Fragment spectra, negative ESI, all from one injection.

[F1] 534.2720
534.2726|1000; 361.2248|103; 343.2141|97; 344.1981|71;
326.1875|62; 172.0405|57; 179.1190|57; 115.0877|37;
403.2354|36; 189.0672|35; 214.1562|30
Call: Likely formula C29H37N5O5 ([M-H]-, ion C29H36N5O5-).

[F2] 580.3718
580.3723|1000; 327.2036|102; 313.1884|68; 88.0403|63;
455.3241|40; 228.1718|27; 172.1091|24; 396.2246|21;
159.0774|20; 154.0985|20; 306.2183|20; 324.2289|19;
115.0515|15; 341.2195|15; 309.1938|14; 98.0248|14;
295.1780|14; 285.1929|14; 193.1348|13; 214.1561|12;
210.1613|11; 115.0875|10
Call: Likely formula C29H51N5O7 ([M-H]-, ion C29H50N5O7-). Likely class: Peptidomimetics.

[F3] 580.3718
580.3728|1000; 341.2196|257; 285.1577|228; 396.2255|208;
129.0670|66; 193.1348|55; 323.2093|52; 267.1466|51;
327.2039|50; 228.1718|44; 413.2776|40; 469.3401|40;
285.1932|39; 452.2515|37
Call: Likely formula C29H51N5O7 ([M-H]-, ion C29H50N5O7-).

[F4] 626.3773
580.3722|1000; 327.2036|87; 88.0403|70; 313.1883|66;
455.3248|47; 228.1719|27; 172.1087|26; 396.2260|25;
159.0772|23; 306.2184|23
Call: Composition C30H52N5O9-; not identified further.

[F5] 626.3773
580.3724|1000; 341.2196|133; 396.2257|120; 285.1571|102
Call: Composition C30H52N5O9-; not identified further.

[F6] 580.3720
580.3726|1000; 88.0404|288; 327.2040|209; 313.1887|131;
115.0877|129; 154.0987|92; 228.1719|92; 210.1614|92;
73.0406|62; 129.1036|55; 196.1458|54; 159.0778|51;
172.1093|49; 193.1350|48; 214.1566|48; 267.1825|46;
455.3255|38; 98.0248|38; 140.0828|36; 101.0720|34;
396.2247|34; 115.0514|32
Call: Likely formula C29H51N5O7 ([M-H]-, ion C29H50N5O7-).

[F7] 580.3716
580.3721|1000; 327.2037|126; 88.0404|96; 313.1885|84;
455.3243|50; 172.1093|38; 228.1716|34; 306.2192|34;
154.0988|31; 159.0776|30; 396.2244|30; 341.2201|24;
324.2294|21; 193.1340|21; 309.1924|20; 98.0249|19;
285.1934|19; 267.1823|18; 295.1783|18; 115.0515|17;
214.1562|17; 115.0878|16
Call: Peaks explained: 455.3243 C23H43N4O5-, 327.2037 C15H27N4O4-, 313.1885 C14H25N4O4-, 88.0404 C3H6NO2-. Likely formula C29H51N5O7 ([M-H]-, ion C29H50N5O7-). Likely class: Peptidomimetics.

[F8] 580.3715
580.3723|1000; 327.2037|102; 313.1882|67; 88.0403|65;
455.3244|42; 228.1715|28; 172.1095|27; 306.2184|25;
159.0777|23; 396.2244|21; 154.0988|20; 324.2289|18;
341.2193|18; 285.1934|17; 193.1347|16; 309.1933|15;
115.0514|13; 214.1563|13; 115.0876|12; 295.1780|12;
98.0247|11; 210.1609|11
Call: Likely formula C29H51N5O7 ([M-H]-, ion C29H50N5O7-).

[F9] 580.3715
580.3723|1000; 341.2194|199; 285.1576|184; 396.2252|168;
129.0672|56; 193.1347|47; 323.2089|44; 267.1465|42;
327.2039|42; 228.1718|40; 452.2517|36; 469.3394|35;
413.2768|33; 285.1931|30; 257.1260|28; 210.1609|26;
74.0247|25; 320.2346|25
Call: Fragments: 396.2252 C18H30N5O5-, 341.2194 C16H29N4O4-, 323.2089 C16H27N4O3-, 285.1576 C12H21N4O4-, 193.1347 C11H17N2O-, 129.0672 C5H9N2O2-. Likely formula C29H51N5O7 ([M-H]-, ion C29H50N5O7-).

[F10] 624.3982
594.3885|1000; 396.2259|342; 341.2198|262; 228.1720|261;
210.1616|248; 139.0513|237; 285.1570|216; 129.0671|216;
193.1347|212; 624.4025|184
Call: Peaks explained: 594.3885 C30H52N5O7-, 396.2259 C18H30N5O5-, 341.2198 C16H29N4O4-, 228.1720 C11H22N3O2-. Likely formula C31H55N5O8 ([M-H]-, ion C31H54N5O8-).

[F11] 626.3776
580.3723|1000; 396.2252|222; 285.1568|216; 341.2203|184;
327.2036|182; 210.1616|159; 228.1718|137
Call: Composition C30H52N5O9-; not identified further.

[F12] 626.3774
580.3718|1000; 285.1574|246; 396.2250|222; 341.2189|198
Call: Fragment formulas: 580.3718 C29H50N5O7-, 285.1574 C12H21N4O4-. Composition C30H52N5O9-; not identified further.

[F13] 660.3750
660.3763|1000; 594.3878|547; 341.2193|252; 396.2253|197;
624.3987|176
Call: Main product ions: 624.3987 C31H54N5O8-, 594.3878 C30H52N5O7-, 396.2253 C18H30N5O5-. Likely formula C31H55N5O8 ([M+Cl]-, ion C31H55ClN5O8-).
Chance of each structure for C31H55N5O8 [M+Cl]-: CCCCCCC1OC(=O)NCC(=O)C(C(C)C)NC(=O)C(CO)NC(=O)C(C(C)C)NC(=O)C(C(C)C)N(C)C(=O)C1C, p=0.05 | CCCCCCCCCC(=O)NC1C(=O)NC(CO)C(=O)NC(C)C(=O)NC(C(C)C)C(=O)NC(C(C)CC)C(=O)OC1C (in silico), p=0.05 | something else, p=0.90

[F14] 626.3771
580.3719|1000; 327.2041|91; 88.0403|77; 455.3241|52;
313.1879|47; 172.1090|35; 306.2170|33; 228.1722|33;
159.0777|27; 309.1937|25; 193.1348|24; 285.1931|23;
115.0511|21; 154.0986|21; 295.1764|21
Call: Composition C30H52N5O9-; not identified further.

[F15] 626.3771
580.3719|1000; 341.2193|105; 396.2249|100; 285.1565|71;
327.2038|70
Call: Composition C30H52N5O9-; not identified further.

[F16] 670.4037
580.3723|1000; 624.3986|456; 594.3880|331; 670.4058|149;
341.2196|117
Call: Main product ions: 624.3986 C31H54N5O8-, 594.3880 C30H52N5O7-, 580.3723 C29H50N5O7-, 341.2196 C16H29N4O4-. Composition C32H56N5O10-; not identified further.

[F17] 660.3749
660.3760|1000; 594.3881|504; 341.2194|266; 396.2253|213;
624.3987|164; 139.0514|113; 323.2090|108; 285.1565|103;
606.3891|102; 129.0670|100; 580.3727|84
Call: Likely formula C31H55N5O8 ([M+Cl]-, ion C31H55ClN5O8-).
Chance of each structure for C31H55N5O8 [M+Cl]-: CCCCCCC1OC(=O)NCC(=O)C(C(C)C)NC(=O)C(CO)NC(=O)C(C(C)C)NC(=O)C(C(C)C)N(C)C(=O)C1C, p=0.05 | CCCCCCCCCC(=O)NC1C(=O)NC(CO)C(=O)NC(C)C(=O)NC(C(C)C)C(=O)NC(C(C)CC)C(=O)OC1C (in silico), p=0.05 | something else, p=0.90

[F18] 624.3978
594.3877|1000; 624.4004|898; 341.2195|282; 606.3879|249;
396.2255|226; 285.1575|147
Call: Composition C31H54N5O8-; not identified further.

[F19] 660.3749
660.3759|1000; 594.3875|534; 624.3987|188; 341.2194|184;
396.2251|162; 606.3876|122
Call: Likely formula C31H55N5O8 ([M+Cl]-, ion C31H55ClN5O8-).
Chance of each structure for C31H55N5O8 [M+Cl]-: CCCCCCC1OC(=O)NCC(=O)C(C(C)C)NC(=O)C(CO)NC(=O)C(C(C)C)NC(=O)C(C(C)C)N(C)C(=O)C1C, p=0.05 | CCCCCCCCCC(=O)NC1C(=O)NC(CO)C(=O)NC(C)C(=O)NC(C(C)C)C(=O)NC(C(C)CC)C(=O)OC1C (in silico), p=0.05 | something else, p=0.90

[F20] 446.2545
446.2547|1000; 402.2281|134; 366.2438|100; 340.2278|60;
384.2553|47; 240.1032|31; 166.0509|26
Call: Peaks explained: 402.2281 C23H32NO5-, 366.2438 C24H32NO2-, 340.2278 C22H30NO2-. Likely formula C25H37NO6 ([M-H]-, ion C25H36NO6-).

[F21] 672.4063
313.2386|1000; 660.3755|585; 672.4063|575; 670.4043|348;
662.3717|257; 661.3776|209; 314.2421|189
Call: Not annotated.

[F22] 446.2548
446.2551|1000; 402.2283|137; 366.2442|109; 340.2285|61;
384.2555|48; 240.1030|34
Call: Likely formula C25H37NO6 ([M-H]-, ion C25H36NO6-).

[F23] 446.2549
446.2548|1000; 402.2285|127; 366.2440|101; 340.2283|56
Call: Fragments: 402.2285 C23H32NO5-, 366.2440 C24H32NO2-, 340.2283 C22H30NO2-. Likely formula C25H37NO6 ([M-H]-, ion C25H36NO6-).

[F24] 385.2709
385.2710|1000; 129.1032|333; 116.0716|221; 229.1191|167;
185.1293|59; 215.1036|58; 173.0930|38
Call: Composition C20H37N2O5-; not identified further. Likely class: Carboxylic acids and derivatives.

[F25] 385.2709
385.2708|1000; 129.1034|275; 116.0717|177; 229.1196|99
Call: Likely formula C20H38N2O5 ([M-H]-, ion C20H37N2O5-). Likely class: Carboxylic acids and derivatives.
Chance of each structure for C20H38N2O5 [M-H]-: CCCCCCCCCCC(O)CC(=O)NCC(=O)NC(C(=O)O)C(C)C (in silico), p=0.16 | CCCCCCCCCC(O)CC(=O)NC(C)C(=O)NC(C(=O)O)C(C)C (in silico), p=0.05 | something else, p=0.79
